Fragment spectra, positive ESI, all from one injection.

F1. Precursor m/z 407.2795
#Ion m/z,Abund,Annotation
107.0855,4,C8H11+
119.0858,4,C9H11+
145.1016,13,C11H13+
147.1169,14,C11H15+
157.1015,5,C12H13+
197.1331,8,C15H17+
199.1484,10,C15H19+
213.1642,17,C16H21+
227.1427,4,
243.1385,48,
245.1544,8,C16H21O2+
271.1689,11,
307.2416,51,C23H31+
335.2376,34,C24H31O+ loss of H8O4
353.2482,100,C24H33O2+ loss of 3 H2O
354.2513,12,
371.2579,36,C24H35O3+ loss of 2 H2O
389.2680,11,C24H37O4+ loss of H2O
Result: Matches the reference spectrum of 3-alpha-7-beta-12-keto. Formula C24H38O5, ion [M+H]+, structure CC(CCC(=O)O)C1CCC2C3C(O)CC4CC(O)CCC4(C)C3CC(=O)C12C. Eluted at 4.7 min.

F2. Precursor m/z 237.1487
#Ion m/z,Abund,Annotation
107.0856,3,
135.0805,76,C9H11O+
177.1275,4,
181.0861,100,C10H13O3+ loss of C4H8
182.0894,4,
191.1431,3,
195.1380,14,C12H19O2+ loss of C2H2O
209.1532,5,C13H21O2+ loss of CO
237.1487,37,C14H21O3+ (precursor)
Result: Ion formula C14H21O3+; adduct and structure open. (p = 1.00). Eluted at 4.7 min.

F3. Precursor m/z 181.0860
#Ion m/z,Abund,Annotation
56.9653,10,
111.9685,4,
116.0021,3,
135.0805,100,C9H11O+ loss of CH2O2
136.0838,4,
140.0683,13,
181.0860,31,C10H13O3+ (precursor)
Result: C10H13O3+; most likely C10H12O3 as [M+H]+. No structure assigned. (p = 0.95). Eluted at 4.7 min.

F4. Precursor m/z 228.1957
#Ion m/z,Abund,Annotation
55.0547,18,C4H7+
67.0546,30,C5H7+
69.0703,35,C5H9+
81.0701,44,C6H9+
83.0857,46,C6H11+
93.0702,13,C7H9+
95.0856,100,C7H11+
97.0650,12,C6H9O+
97.1013,25,C7H13+
109.1013,72,C8H13+
111.0807,13,C7H11O+
119.0856,20,C9H11+
133.1012,24,C10H13+ loss of C3H13NO2
147.1171,13,C11H15+ loss of C2H11NO2
151.1483,12,C11H19+ loss of C2H7NO2
175.1485,67,C13H19+ loss of 2 H2O + NH3
193.1592,31,C13H21O+ loss of H2O + NH3
228.1976,12,C13H26NO2+ (precursor)
Result: Ion formula C13H26NO2+; adduct and structure open. Class: Fatty Acyls. (p = 1.00). Eluted at 4.7 min.

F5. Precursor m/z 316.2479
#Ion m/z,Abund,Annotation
57.0704,9,C4H9+
60.0813,8,C3H10N+
71.0858,13,C5H11+
85.0286,97,C4H5O2+
88.0395,37,C3H6NO2+
98.0966,3,
140.1072,13,C8H14NO+
144.1022,28,C7H14NO2+
149.0600,11,C9H9O2+
158.1178,100,C8H16NO2+
159.1211,6,
204.1233,52,C9H18NO4+
257.1747,10,C14H25O4+ loss of C3H9N
270.2426,28,C16H32NO2+ loss of CH2O2
298.2746,6,
316.2485,79,C17H34NO4+ (precursor)
Result: Level 3: CAR 10:0 | C17H33NO4 | [M+H]+. Eluted at 4.7 min.

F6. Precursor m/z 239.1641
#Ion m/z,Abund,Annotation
81.0703,4,C6H9+
89.0597,5,
95.0856,7,C7H11+
105.0700,8,C8H9+
119.0857,18,C9H11+
123.0805,7,C8H11O+
133.1013,7,C10H13+
137.0959,4,C9H13O+
147.0806,4,
147.1169,4,C11H15+ loss of C3H8O3
151.0754,17,C9H11O2+ loss of C5H12O
165.0913,7,C10H13O2+ loss of C4H10O
175.1483,34,C13H19+ loss of CH2O2 + H2O
193.1589,75,C13H21O+ loss of CH2O2
194.1622,5,
203.1436,8,C14H19O+ loss of 2 H2O
221.1540,100,C14H21O2+ loss of H2O
222.1574,8,
Result: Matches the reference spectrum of 3,4-Dimethyl-5-pentyl-2-furanpropanoic acid. Formula C14H22O3, ion [M+H]+, structure CCCCCc1oc(CCC(=O)O)c(C)c1C. Eluted at 4.8 min.

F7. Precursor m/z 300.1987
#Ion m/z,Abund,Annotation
67.0546,14,C5H7+
69.0702,15,C5H9+
79.0545,26,C6H7+
81.0701,26,C6H9+
93.0700,44,C7H9+
95.0856,18,C7H11+
107.0856,31,C8H11+
109.1013,10,C8H13+
121.0649,11,C8H9O+
121.1013,27,C9H13+
123.1170,10,C9H15+
135.0806,11,C9H11O+
139.0755,14,C8H11O2+
161.1328,14,C12H17+
163.1483,100,C12H19+
187.1483,14,C14H19+
205.1590,12,C14H21O+ loss of C2H9NOS
283.1725,36,C16H27O2S+ loss of NH3
Result: Ion formula C16H30NO2S+; adduct and structure open. (p = 0.93). Eluted at 4.9 min.

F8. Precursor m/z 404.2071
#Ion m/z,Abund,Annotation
69.0338,11,C4H5O+
93.0700,8,C7H9+
105.0700,100,C8H9+
121.0649,47,C8H9O+
129.0548,6,C6H9O3+
147.0657,8,C6H11O4+
Result: C22H30NO6+; most likely C22H26O6 as [M+NH4]+. No structure assigned. (p = 0.98). Eluted at 4.9 min.
Possible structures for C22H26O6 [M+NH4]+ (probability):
  Cc1ccc(C2OC3COC(c4ccc(C)cc4)OC3C(C(O)CO)O2)cc1 0.47
  Cc1ccc(C2OCC(C(O)C(O)C3COC(c4ccc(C)cc4)O3)O2)cc1 0.09
  Cc1ccccc1C1OC2COC(c3ccccc3C)OC2C(C(O)CO)O1 0.04
  Cc1ccc(C2OCC(C3OC(c4ccc(C)cc4)OC3C(O)CO)O2)cc1 0.03
  not listed 0.37

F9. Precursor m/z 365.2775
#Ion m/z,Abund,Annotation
53.9080,1,
108.0797,2,
126.0526,49,C4H9NNaO2+
240.2324,25,C15H30NO+
241.2350,2,
262.2139,47,C15H29NNaO+
263.2187,2,
307.2716,45,C17H36N2NaO+ loss of C2H2O2
308.2744,3,
365.2778,100,C19H38N2NaO3+ (precursor)
Result: [M+Na]+ of C19H38N2O3: Lauramidopropyl betaine, CCCCCCCCCCCC(=O)NCCC[N+](C)(C)CC(=O)[O-], or an isomer much like it. (p = 0.94). Eluted at 4.9 min.
Possible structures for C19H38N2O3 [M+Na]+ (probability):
  Lauramidopropyl betaine, CCCCCCCCCCCC(=O)NCCC[N+](C)(C)CC(=O)[O-] 0.94
  not listed 0.06

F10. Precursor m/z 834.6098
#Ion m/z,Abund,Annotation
213.1639,3,
245.1537,4,C16H21O2+
319.2418,4,C24H31+
337.2525,6,C24H33O+
355.2636,100,C24H35O2+
356.2669,10,
373.2741,62,C24H37O3+
374.2775,7,
391.2844,4,
426.3218,13,C24H44NO5+
Result: Ion formula C48H84NO10+; adduct and structure open. (p = 0.95). Eluted at 5.0 min.

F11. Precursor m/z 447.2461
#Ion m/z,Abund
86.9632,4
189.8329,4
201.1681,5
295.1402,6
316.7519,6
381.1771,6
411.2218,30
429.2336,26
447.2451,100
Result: No annotation. Eluted at 5.0 min.

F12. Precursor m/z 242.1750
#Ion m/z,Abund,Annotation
55.0548,8,C4H7+
57.0704,10,C4H9+
67.0547,6,C5H7+
69.0703,31,C5H9+
76.0396,100,C2H6NO2+
81.0702,18,C6H9+
83.0857,58,C6H11+
93.0700,28,C7H9+
95.0857,10,C7H11+
97.1015,12,C7H13+
107.0856,24,C8H11+
109.1013,8,C8H13+
111.0806,16,C7H11O+
121.1012,13,C9H13+
149.1327,67,C11H17+ loss of C2H7NO3
167.1432,30,C11H19O+ loss of C2H5NO2
196.1698,7,C12H22NO+ loss of CH2O2
242.1751,42,C13H24NO3+ (precursor)
Result: Ion formula C13H24NO3+; adduct and structure open. Class: Carboxylic acids and derivatives. (p = 1.00). Eluted at 5.0 min.

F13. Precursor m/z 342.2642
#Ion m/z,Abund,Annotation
60.0813,7,C3H10N+
85.0286,100,C4H5O2+
157.0496,6,C7H9O4+
181.1589,6,C12H21O+
199.1694,3,
283.1902,16,C16H27O4+ loss of C3H9N
342.2643,50,C19H36NO4+ (precursor)
Result: Fragments are those of a acylcarnitine. Mass fits CAR 12:1, C19H35NO4, as [M+H]+. Double-bond position and branching are not determined. Eluted at 5.0 min.

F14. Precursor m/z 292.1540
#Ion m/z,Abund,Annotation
71.0495,3,
101.0234,7,C4H5O3+
122.0965,4,C8H12N+
161.0833,4,
176.1067,8,C11H14NO+
192.1384,40,C12H18NO+
204.1022,32,C12H14NO2+ loss of C4H8O2
246.1489,38,C15H20NO2+ loss of CH2O2
274.1437,100,C16H20NO3+ loss of H2O
275.1463,10,
292.1544,39,C16H22NO4+ (precursor)
Result: C16H22NO4+; most likely C16H21NO4 as [M+H]+. No structure assigned. (p = 0.77). Eluted at 5.0 min.

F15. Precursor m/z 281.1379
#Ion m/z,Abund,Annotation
57.0705,27,C4H9+
81.0703,9,C6H9+
82.9452,20,
84.9599,7,
85.0650,56,C5H9O+
90.9765,6,
97.0289,6,C5H5O2+
109.1014,6,C8H13+
119.0493,53,C8H7O+
157.0656,6,
167.0342,28,C8H7O4+
171.0652,27,C8H11O4+
199.1106,6,
209.0809,100,C11H13O4+ loss of C4H8O
234.9616,24,
245.1177,11,C15H17O3+ loss of 2 H2O
263.1276,33,C15H19O4+ loss of H2O
281.1377,39,C15H21O5+ (precursor)
Result: Ion formula C15H21O5+; adduct and structure open. (p = 0.97). Eluted at 5.0 min.

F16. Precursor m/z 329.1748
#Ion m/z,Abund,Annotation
90.9768,9,
105.0700,7,C8H9+
119.0493,100,C8H7O+
131.0858,15,C10H11+
142.0778,7,
157.1015,27,C12H13+
175.1124,7,C12H15O+
220.9352,3,
Result: Best ion formula, uncertain: C20H25O4+. (p = 0.76). Eluted at 5.2 min.

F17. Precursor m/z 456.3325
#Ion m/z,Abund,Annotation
60.0812,22,C3H10N+
67.0546,4,C5H7+
81.0702,7,C6H9+
83.0858,4,C6H11+
85.0286,77,C4H5O2+
93.0701,6,C7H9+
95.0854,5,C7H11+
107.0857,4,C8H11+
121.1012,18,C9H13+
133.1009,4,C10H13+
135.1168,13,C10H15+
144.1021,8,C7H14NO2+
149.1326,5,C11H17+
259.2061,4,
277.2161,18,C18H29O2+
361.2387,4,C22H33O4+ loss of C3H13NO2
379.2464,8,
456.3324,100,C25H46NO6+ (precursor)
Result: Lipid: CAR 18:2;O2 (C25H45NO6, [M+H]+). The places of the oxygens and of any double bond are not determined. Eluted at 5.2 min.

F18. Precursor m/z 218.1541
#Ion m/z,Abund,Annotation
106.0653,4,
118.0652,3,
120.0445,100,C7H6NO+ loss of C7H14
130.0652,5,C9H8N+ loss of C5H12O
148.1120,4,C10H14N+ loss of C4H6O
158.0966,12,C11H12N+ loss of C3H8O
171.1044,7,
200.1435,35,C14H18N+ loss of H2O
218.1542,62,C14H20NO+ (precursor)
Result: Ion formula C14H20NO+; adduct and structure open. (p = 1.00). Eluted at 5.4 min.

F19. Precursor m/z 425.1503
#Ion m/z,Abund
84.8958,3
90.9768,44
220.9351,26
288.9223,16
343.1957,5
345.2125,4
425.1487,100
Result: Unknown. Eluted at 5.5 min.

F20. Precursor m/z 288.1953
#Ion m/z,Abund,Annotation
57.0340,2,C3H5O+
90.9767,9,
95.0856,2,C7H11+
106.0653,2,C7H8N+
113.0960,3,C7H13O+
132.0809,1,C9H10N+
146.0965,2,C10H12N+
148.1121,25,C10H14N+
167.1431,2,C11H19O+
186.0918,1,C12H12NO+
216.1051,2,
216.1385,14,C14H18NO+ loss of C4H8O
220.9344,3,
228.1384,5,C15H18NO+ loss of C3H8O
242.1541,3,C16H20NO+ loss of C2H6O
242.1905,6,C17H24N+ loss of CH2O2
270.1852,11,C18H24NO+ loss of H2O
288.1955,100,C18H26NO2+ (precursor)
Result: Formula only (level 4): ion C18H26NO2+; adduct uncertain. Eluted at 5.5 min.

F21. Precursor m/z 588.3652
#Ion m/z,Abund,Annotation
60.0814,5,C3H10N+
86.0965,19,C5H12N+
104.1070,97,C5H14NO+
125.0000,5,C2H6O4P+
149.8443,4,
150.1262,3,
184.0733,100,C5H15NO4P+
588.3622,5,C30H55NO8P+ (precursor)
Result: [M+H]+ of PC 22:3, C30H54NO8P. (p = 0.95). Eluted at 5.5 min.

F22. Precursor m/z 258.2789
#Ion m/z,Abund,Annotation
55.0547,8,C4H7+
57.0705,30,C4H9+
69.0703,35,C5H9+
71.0859,11,C5H11+
81.0699,7,C6H9+
83.0858,43,C6H11+
85.1016,6,C6H13+
95.0857,7,C7H11+
97.1013,33,C7H13+
97.9090,5,
104.1072,10,C5H14NO+
106.0803,5,
109.1013,12,C8H13+
111.1168,8,C8H15+
140.0681,38,
240.2689,100,C16H34N+ loss of H2O
258.2787,80,C16H36NO+ (precursor)
Result: C16H36NO+; most likely C16H35NO as [M+H]+. No structure assigned. (p = 0.95). Eluted at 5.5 min.
Possible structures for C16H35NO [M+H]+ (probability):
  1-aminohexadecan-2-ol, CCCCCCCCCCCCCCC(O)CN 0.13
  CCCCCCCCCCCCC(O)CCCN (in silico) 0.03
  not listed 0.84

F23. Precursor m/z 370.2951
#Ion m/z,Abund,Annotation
55.0548,12,C4H7+
60.0813,19,C3H10N+
69.0702,51,C5H9+
81.0700,6,C6H9+
83.0858,21,C6H11+
85.0285,61,C4H5O2+
95.0857,13,C7H11+
97.1013,34,C7H13+
105.0701,43,C8H9+
109.1014,7,C8H13+
111.1171,22,C8H15+
147.1167,5,C11H15+
161.1329,7,C12H17+
167.1794,16,C12H23+
171.0661,5,C8H11O4+
209.1900,8,C14H25O+
268.2635,72,C17H34NO+
370.2957,100,C21H40NO4+ (precursor)
Result: Ion formula C21H40NO4+; adduct and structure open. Class: Fatty Acyls. (p = 1.00). Eluted at 5.5 min.

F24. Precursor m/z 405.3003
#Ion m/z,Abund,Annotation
81.0701,22,C6H9+
105.0700,67,C8H9+
107.0858,9,C8H11+
115.0755,10,C6H11O2+
121.0650,19,
121.1014,7,C9H13+
133.1014,19,C10H13+
145.1013,18,C11H13+
147.1171,18,C11H15+
159.1171,58,C12H15+
161.1334,21,C12H17+
199.1485,17,C15H19+
319.2422,9,C24H31+ loss of CH10O4
337.2522,25,C24H33O+ loss of CH8O3
355.2640,16,C24H35O2+ loss of CH6O2
369.2793,100,C25H37O2+ loss of 2 H2O
370.2827,10,
387.2898,58,C25H39O3+ loss of H2O
Result: Level 3: C25H40O4 | [M+H]+ | COC(=O)CCC(C)C1CCC2C3CC(=O)C4CC(O)CCC4(C)C3CCC12C or isomer. Eluted at 5.6 min.

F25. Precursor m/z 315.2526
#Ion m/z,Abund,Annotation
67.0546,15,C5H7+
71.0859,8,C5H11+
81.0702,39,C6H9+
83.0858,7,C6H11+
85.1016,15,C6H13+
93.0699,6,C7H9+
95.0856,36,C7H11+
99.0805,8,C6H11O+
105.0335,18,C7H5O+
109.1012,7,C8H13+
113.0962,21,C7H13O+
123.1171,5,C9H15+
133.1019,6,C10H13+
147.1169,16,C11H15+
149.0600,100,
232.9292,8,
250.9405,6,
279.2320,35,C18H31O2+ loss of 2 H2O
Result: Tentative: FA 18:1;O2 (C18H34O4, [M+H]+). Only the carbons, unsaturation and extra oxygens of the chain are known. Eluted at 5.6 min.

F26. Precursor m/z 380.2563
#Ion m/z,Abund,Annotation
67.0546,3,C5H7+
79.0545,3,C6H7+
81.0701,3,C6H9+
82.0653,18,C5H8N+
93.0700,7,C7H9+
96.0808,4,C6H10N+
264.2686,100,
265.2718,10,
Result: [M+H]+ of SPBP 18:1;O2, C18H38NO5P; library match, given at the level the spectrum supports. The places of the oxygens and of any double bond are not determined. Eluted at 5.6 min.

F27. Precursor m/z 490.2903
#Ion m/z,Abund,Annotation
86.0966,17,C5H12N+
104.1071,100,C5H14NO+
146.9819,17,C2H5NaO4P+
285.2420,10,C17H33O3+
431.2175,44,C19H37NaO7P+ loss of C3H9N
432.2220,3,
490.2900,12,C22H46NNaO7P+ (precursor)
Result: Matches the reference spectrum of LPC 14:0: C22H46NO7P, ion [M+Na]+. The spectrum gives chain length, not branching or attachment site. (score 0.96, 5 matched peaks). Eluted at 5.7 min.

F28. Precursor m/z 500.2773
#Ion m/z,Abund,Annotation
57.0341,6,C3H5O+
67.0547,28,C5H7+
79.0545,27,C6H7+
81.0701,23,C6H9+
91.0543,30,C7H7+
93.0701,34,C7H9+
95.0857,18,C7H11+
105.0699,17,C8H9+
107.0855,15,C8H11+
117.0702,11,C9H9+
119.0855,19,C9H11+
129.0550,10,C6H9O3+
131.0858,24,C10H11+
133.1013,15,C10H13+
145.1013,11,C11H13+
159.1173,13,C12H15+
359.2586,100,C23H35O3+
360.2618,12,
Result: Fragments are those of a lysophosphatidylethanolamine. Mass fits LPE 20:5, C25H42NO7P, as [M+H]+. Eluted at 5.7 min.

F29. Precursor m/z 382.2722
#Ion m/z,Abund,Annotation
55.0554,6,
57.0710,6,
60.0456,5,
67.0553,9,
69.0710,11,
70.0655,9,
81.0701,17,C6H9+
83.0857,12,
95.0856,22,C7H11+
97.1013,13,
109.1013,11,
111.1170,5,C8H15+
266.2843,100,
267.2886,9,
284.2947,97,C18H38NO+ loss of H3PO4
285.2982,11,
364.2621,5,C18H39NO4P+ loss of H2O
382.2730,13,C18H41NO5P+ (precursor)
Result: C18H40NO5P, [M+H]+: SPBP 18:0;O2 or an isomer (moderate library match). The places of the oxygens and of any double bond are not determined. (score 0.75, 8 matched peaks). Eluted at 5.7 min.
